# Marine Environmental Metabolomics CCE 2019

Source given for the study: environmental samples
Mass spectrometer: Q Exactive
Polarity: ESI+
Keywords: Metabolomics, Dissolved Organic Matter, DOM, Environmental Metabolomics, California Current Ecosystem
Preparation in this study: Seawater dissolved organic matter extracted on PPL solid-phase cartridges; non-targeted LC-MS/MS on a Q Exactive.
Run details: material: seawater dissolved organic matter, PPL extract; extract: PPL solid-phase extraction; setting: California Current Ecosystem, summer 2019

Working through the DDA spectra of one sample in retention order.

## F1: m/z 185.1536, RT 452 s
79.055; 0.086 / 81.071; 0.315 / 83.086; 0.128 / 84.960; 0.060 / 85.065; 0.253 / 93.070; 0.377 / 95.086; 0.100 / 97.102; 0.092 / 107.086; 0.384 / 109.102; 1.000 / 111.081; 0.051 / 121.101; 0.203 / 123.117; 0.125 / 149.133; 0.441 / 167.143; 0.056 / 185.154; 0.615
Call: Ion C11H21O2+, likely [M+H]+ of C11H20O2; structure open. Estimated probability 0.91.
Peaks:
  m/z 185.154 C11H21O2+ (precursor)
  m/z 167.143 C11H19O+ loss of H2O
  m/z 149.133 C11H17+ loss of 2 H2O
  m/z 123.117 C9H15+ loss of C2H6O2
  m/z 121.101 C9H13+ loss of C2H8O2
  m/z 111.081 C7H11O+ loss of C4H10O
  m/z 109.102 C8H13+ loss of C3H8O2
  m/z 107.086 C8H11+ loss of C3H10O2
  m/z 97.102 C7H13+ loss of C4H8O2
  m/z 95.086 C7H11+ loss of C4H10O2
  m/z 93.070 C7H9+ loss of C4H12O2
  m/z 85.065 C5H9O+
  m/z 83.086 C6H11+
  m/z 81.071 C6H9+
  m/z 79.055 C6H7+

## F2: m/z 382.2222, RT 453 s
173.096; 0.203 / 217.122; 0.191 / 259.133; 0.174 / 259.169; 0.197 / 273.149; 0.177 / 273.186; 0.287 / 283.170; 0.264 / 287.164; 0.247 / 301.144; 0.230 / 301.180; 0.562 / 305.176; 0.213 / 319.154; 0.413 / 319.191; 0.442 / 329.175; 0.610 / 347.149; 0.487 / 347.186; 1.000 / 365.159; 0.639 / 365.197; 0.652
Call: Ion C20H32NO6+, likely [M+NH4]+ of C20H28O6; structure open. Estimated probability 0.97.
Peaks:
  m/z 365.197 C20H29O6+ loss of NH3
  m/z 347.186 C20H27O5+ loss of H2O + NH3
  m/z 329.175 C20H25O4+ loss of 2 H2O + NH3
  m/z 319.191 C19H27O4+ loss of CH5NO2
  m/z 319.154 C18H23O5+ loss of C2H9NO
  m/z 305.176 C18H25O4+ loss of C2H7NO2
  m/z 301.180 C19H25O3+ loss of CH7NO3
  m/z 301.144 C18H21O4+ loss of C2H11NO2
  m/z 287.164 C18H23O3+ loss of C2H9NO3
  m/z 283.170 C19H23O2+ loss of CH9NO4
  m/z 273.186 C18H25O2+
  m/z 273.149 C17H21O3+
  m/z 217.122 C14H17O2+
  m/z 173.096 C12H13O+

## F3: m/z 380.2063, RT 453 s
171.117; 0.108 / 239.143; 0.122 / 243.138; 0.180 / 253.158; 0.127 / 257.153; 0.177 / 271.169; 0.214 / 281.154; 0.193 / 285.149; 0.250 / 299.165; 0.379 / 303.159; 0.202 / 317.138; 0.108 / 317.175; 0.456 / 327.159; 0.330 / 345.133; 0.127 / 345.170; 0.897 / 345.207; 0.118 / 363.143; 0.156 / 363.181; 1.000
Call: Ion C20H30NO6+, likely [M+NH4]+ of C20H26O6; structure open. Estimated probability 0.99.
Peaks:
  m/z 363.181 C20H27O6+ loss of NH3
  m/z 345.170 C20H25O5+ loss of H2O + NH3
  m/z 317.175 C19H25O4+ loss of CH5NO2
  m/z 303.159 C18H23O4+ loss of C2H7NO2
  m/z 299.165 C19H23O3+ loss of CH7NO3
  m/z 285.149 C18H21O3+ loss of C2H9NO3
  m/z 281.154 C19H21O2+ loss of CH9NO4
  m/z 271.169 C18H23O2+
  m/z 243.138 C16H19O2+
  m/z 171.117 C13H15+

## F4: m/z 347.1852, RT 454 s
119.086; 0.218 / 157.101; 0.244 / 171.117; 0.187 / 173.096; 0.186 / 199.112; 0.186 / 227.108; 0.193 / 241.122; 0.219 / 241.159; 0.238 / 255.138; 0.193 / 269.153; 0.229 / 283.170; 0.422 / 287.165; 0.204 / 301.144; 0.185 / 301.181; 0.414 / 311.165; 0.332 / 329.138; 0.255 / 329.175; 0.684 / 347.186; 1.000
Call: Composition C20H27O5+; not identified further. Estimated probability 1.00.
Peaks:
  m/z 347.186 C20H27O5+ (precursor)
  m/z 329.175 C20H25O4+ loss of H2O
  m/z 311.165 C20H23O3+ loss of 2 H2O
  m/z 301.181 C19H25O3+ loss of CH2O2
  m/z 301.144 C18H21O4+ loss of C2H6O
  m/z 287.165 C18H23O3+ loss of C2H4O2
  m/z 283.170 C19H23O2+ loss of CH2O2 + H2O
  m/z 241.159 C17H21O+
  m/z 241.122 C16H17O2+
  m/z 227.108 C15H15O2+
  m/z 199.112 C14H15O+
  m/z 173.096 C12H13O+
  m/z 171.117 C13H15+
  m/z 157.101 C12H13+
  m/z 119.086 C9H11+

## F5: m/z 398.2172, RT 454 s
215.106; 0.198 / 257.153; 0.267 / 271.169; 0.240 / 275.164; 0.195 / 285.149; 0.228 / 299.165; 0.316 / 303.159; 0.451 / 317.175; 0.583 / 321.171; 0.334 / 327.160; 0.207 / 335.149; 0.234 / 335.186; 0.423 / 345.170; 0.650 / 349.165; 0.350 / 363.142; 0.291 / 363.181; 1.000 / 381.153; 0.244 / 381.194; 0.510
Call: Ion C20H32NO7+, likely [M+NH4]+ of C20H28O7; structure open. Estimated probability 0.95.
Peaks:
  m/z 363.181 C20H27O6+ loss of H2O + NH3
  m/z 349.165 C19H25O6+ loss of CH7NO
  m/z 345.170 C20H25O5+ loss of 2 H2O + NH3
  m/z 335.186 C19H27O5+ loss of CH5NO2
  m/z 335.149 C18H23O6+ loss of C2H9NO
  m/z 327.160 C20H23O4+ loss of H9NO3
  m/z 321.171 C18H25O5+ loss of C2H7NO2
  m/z 317.175 C19H25O4+ loss of CH7NO3
  m/z 303.159 C18H23O4+ loss of C2H9NO3
  m/z 299.165 C19H23O3+ loss of CH9NO4
  m/z 285.149 C18H21O3+
  m/z 271.169 C18H23O2+
  m/z 215.106 C14H15O2+

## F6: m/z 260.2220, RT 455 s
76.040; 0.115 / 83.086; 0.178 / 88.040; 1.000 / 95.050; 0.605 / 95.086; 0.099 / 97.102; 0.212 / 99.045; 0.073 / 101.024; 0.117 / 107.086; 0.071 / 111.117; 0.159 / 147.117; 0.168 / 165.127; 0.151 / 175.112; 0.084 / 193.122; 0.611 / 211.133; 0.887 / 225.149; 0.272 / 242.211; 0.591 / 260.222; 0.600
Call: Ion C14H30NO3+, likely [M+H]+ of C14H29NO3; structure open. Estimated probability 0.96.
Peaks:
  m/z 260.222 C14H30NO3+ (precursor)
  m/z 242.211 C14H28NO2+ loss of H2O
  m/z 165.127 C11H17O+ loss of C3H13NO2
  m/z 147.117 C11H15+
  m/z 111.117 C8H15+
  m/z 107.086 C8H11+
  m/z 101.024 C4H5O3+
  m/z 99.045 C5H7O2+
  m/z 97.102 C7H13+
  m/z 95.086 C7H11+
  m/z 95.050 C6H7O+
  m/z 88.040 C3H6NO2+
  m/z 83.086 C6H11+
  m/z 76.040 C2H6NO2+

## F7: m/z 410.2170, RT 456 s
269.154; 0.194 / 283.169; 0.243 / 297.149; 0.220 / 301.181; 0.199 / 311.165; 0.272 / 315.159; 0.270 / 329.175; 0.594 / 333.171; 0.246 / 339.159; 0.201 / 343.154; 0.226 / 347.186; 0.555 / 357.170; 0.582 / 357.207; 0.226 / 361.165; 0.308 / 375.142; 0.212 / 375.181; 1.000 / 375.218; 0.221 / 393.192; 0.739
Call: Ion C21H32NO7+, likely [M+NH4]+ of C21H28O7; structure open. Estimated probability 0.96.
Peaks:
  m/z 393.192 C21H29O7+ loss of NH3
  m/z 375.181 C21H27O6+ loss of H2O + NH3
  m/z 361.165 C20H25O6+ loss of CH7NO
  m/z 357.170 C21H25O5+ loss of 2 H2O + NH3
  m/z 347.186 C20H27O5+ loss of CH5NO2
  m/z 343.154 C20H23O5+ loss of CH9NO2
  m/z 333.171 C19H25O5+ loss of C2H7NO2
  m/z 329.175 C20H25O4+ loss of CH7NO3
  m/z 315.159 C19H23O4+ loss of C2H9NO3
  m/z 311.165 C20H23O3+ loss of CH9NO4
  m/z 301.181 C19H25O3+
  m/z 297.149 C19H21O3+
  m/z 283.169 C19H23O2+
  m/z 269.154 C18H21O2+

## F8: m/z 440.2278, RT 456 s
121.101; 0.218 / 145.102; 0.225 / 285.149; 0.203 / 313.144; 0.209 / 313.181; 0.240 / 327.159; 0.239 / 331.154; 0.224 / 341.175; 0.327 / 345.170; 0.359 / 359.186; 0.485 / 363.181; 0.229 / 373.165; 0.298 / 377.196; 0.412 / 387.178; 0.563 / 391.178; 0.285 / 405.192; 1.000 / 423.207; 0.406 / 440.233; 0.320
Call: Ion C22H34NO8+, likely [M+NH4]+ of C22H30O8; structure open. Estimated probability 0.92.
Peaks:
  m/z 440.233 C22H34NO8+ (precursor)
  m/z 405.192 C22H29O7+ loss of H2O + NH3
  m/z 377.196 C21H29O6+ loss of CH5NO2
  m/z 363.181 C20H27O6+ loss of C2H7NO2
  m/z 359.186 C21H27O5+ loss of CH7NO3
  m/z 345.170 C20H25O5+ loss of C2H9NO3
  m/z 341.175 C21H25O4+ loss of CH9NO4
  m/z 331.154 C19H23O5+
  m/z 327.159 C20H23O4+
  m/z 313.181 C20H25O3+
  m/z 313.144 C19H21O4+
  m/z 145.102 C11H13+
  m/z 121.101 C9H13+
